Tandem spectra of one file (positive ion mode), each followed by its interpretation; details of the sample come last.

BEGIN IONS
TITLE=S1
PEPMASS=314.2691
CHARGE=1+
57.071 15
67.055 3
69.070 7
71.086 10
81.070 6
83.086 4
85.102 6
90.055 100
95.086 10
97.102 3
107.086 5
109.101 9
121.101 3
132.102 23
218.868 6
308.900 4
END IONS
C18H35NO3, [M+H]+: CCCCCCCCCCCCCCC(=O)NC(C)C(=O)O or an isomer (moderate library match). The spectrum does not place double bonds or branches. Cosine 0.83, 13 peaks. Observed at 417 s.
Peaks:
  57.071 C4H9+
  67.055 C5H7+
  69.070 C5H9+
  71.086 C5H11+
  81.070 C6H9+
  83.086 C6H11+
  85.102 C6H13+
  90.055 C3H8NO2+
  95.086 C7H11+
  97.102 C7H13+
  109.101 C8H13+

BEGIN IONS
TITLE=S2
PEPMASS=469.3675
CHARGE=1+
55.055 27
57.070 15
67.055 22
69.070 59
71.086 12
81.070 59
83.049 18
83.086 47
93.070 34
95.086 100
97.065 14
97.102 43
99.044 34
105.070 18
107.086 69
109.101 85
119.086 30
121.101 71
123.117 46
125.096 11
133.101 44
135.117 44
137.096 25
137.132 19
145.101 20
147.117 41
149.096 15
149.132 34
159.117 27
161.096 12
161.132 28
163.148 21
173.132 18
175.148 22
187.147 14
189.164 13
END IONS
Tentative: Dehydroeburicoic acid (C31H48O3, [M+H]+), C=C(CCC(C(=O)O)C1CCC2(C)C3=CCC4C(C)(CCC(O)C4(C)C)C3=CCC12C)C(C)C, or a close isomer. Could also be methyl betulonate (C=C(C)C1CCC2(C(=O)OC)CCC3(C)C(CCC4C5(C)CCC(=O)C(C)(C)C5CCC43C)C12). Compound class: Steroids and steroid derivatives. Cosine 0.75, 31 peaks. Observed at 456 s.
Peaks:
  55.055 C4H7+
  67.055 C5H7+
  69.070 C5H9+
  81.070 C6H9+
  83.086 C6H11+
  93.070 C7H9+
  95.086 C7H11+
  97.102 C7H13+
  105.070 C8H9+
  107.086 C8H11+
  109.101 C8H13+
  119.086 C9H11+
  145.101 C11H13+
  159.117 C12H15+
  161.132 C12H17+
  173.132 C13H17+
  175.148 C13H19+
  189.164 C14H21+

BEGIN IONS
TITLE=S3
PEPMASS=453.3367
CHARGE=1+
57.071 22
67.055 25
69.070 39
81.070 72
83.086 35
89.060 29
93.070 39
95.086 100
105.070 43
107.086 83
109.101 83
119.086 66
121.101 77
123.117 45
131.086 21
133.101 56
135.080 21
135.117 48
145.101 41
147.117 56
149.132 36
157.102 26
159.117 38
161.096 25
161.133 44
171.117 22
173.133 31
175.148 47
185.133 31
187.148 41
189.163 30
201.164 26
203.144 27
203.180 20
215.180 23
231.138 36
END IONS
Level 2: enoxolone | C30H46O4 | [M+H-H2O]+ | O=C(O)C1(C)CCC2(C)CCC3(C)C(=CC(=O)C4C5(C)CCC(O)C(C)(C)C5CCC43C)C2C1. Class: Lipids and lipid-like molecules > Prenol lipids. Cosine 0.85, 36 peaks. Observed at 383 s.
Peaks:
  67.055 C5H7+
  69.070 C5H9+
  81.070 C6H9+
  83.086 C6H11+
  93.070 C7H9+
  95.086 C7H11+
  105.070 C8H9+
  107.086 C8H11+
  109.101 C8H13+
  119.086 C9H11+
  131.086 C10H11+
  135.080 C9H11O+
  145.101 C11H13+
  149.132 C11H17+
  157.102 C12H13+
  159.117 C12H15+
  161.096 C11H13O+
  161.133 C12H17+
  171.117 C13H15+
  173.133 C13H17+
  175.148 C13H19+
  185.133 C14H17+
  187.148 C14H19+
  201.164 C15H21+

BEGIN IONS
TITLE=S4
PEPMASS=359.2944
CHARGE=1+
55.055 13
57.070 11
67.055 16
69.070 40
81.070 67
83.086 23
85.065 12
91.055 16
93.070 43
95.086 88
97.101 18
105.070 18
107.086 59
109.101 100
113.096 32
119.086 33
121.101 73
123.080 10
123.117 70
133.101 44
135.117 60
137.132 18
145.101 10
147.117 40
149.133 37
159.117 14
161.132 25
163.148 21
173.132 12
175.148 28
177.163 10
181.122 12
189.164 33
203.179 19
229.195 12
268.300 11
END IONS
Lithocholic acid, C24H40O3, [M+H-H2O]+, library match (level 2). SMILES CC(CCC(=O)O)C1CCC2C3CCC4CC(O)CCC4(C)C3CCC12C. Belongs to Lipids and lipid-like molecules / Steroids and steroid derivatives. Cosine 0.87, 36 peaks. Observed at 392 s.
Peaks:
  67.055 C5H7+
  69.070 C5H9+
  81.070 C6H9+
  83.086 C6H11+
  93.070 C7H9+
  95.086 C7H11+
  97.101 C7H13+
  105.070 C8H9+
  107.086 C8H11+
  109.101 C8H13+
  119.086 C9H11+
  137.132 C10H17+
  145.101 C11H13+
  149.133 C11H17+
  159.117 C12H15+
  161.132 C12H17+
  163.148 C12H19+
  173.132 C13H17+
  175.148 C13H19+
  177.163 C13H21+
  181.122 C11H17O2+
  189.164 C14H21+
  203.179 C15H23+

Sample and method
Organism or sample type: Euphorbiaceae
Instrument: Q-Exactive Plus
Preparation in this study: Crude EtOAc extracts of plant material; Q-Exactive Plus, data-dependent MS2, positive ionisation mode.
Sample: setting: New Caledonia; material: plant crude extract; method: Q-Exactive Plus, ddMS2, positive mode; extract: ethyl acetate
Project: New Caledonian Euphorbiaceae part1
